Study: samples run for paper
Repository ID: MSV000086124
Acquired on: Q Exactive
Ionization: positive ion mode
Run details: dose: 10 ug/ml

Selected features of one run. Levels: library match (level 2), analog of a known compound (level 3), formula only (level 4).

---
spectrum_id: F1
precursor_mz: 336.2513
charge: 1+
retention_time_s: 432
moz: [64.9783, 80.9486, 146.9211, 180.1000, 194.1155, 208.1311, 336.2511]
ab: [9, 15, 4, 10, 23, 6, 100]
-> No confident match or formula.

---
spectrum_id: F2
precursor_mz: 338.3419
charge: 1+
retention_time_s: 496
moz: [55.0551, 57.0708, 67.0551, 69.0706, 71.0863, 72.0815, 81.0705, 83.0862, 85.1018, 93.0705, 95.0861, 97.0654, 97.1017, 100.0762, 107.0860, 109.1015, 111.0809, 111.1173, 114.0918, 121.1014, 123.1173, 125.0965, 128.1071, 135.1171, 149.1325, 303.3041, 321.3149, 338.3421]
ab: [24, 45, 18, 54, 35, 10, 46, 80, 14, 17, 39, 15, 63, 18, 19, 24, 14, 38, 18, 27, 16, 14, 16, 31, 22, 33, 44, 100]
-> [M+H]+ of FA 22:1 amide, C22H43NO; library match, given at the level the spectrum supports. Double-bond position and branching are not determined.
Annotated peaks: 338.3421: C22H44NO+ precursor | 321.3149: C22H41O+ | 149.1325: C11H17+ | 135.1171: C10H15+ | 128.1071: C7H14NO+ | 125.0965: C8H13O+ | 123.1173: C9H15+ | 121.1014: C9H13+ | 114.0918: C6H12NO+ | 111.1173: C8H15+ | 111.0809: C7H11O+ | 109.1015: C8H13+ | 107.0860: C8H11+ | 100.0762: C5H10NO+ | 97.1017: C7H13+ | 97.0654: C6H9O+ | 95.0861: C7H11+ | 93.0705: C7H9+ | 85.1018: C6H13+ | 83.0862: C6H11+ | 81.0705: C6H9+ | 71.0863: C5H11+ | 69.0706: C5H9+ | 67.0551: C5H7+ | 57.0708: C4H9+ | 55.0551: C4H7+

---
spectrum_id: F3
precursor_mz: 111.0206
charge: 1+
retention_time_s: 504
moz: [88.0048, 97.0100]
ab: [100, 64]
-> No annotation.

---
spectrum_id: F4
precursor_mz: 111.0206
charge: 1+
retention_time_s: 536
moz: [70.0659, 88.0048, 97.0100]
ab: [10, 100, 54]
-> No confident match or formula.

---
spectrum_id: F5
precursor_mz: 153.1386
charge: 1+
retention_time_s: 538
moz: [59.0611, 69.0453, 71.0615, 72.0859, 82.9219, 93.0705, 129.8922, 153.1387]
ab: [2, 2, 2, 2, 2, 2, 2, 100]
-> Ion formula C9H17N2+; adduct and structure open. Confidence 0.94.
Annotated peaks: 153.1387: C9H17N2+ precursor | 93.0705: C7H9+ | 71.0615: C3H7N2+ | 69.0453: C3H5N2+ | 59.0611: C2H7N2+
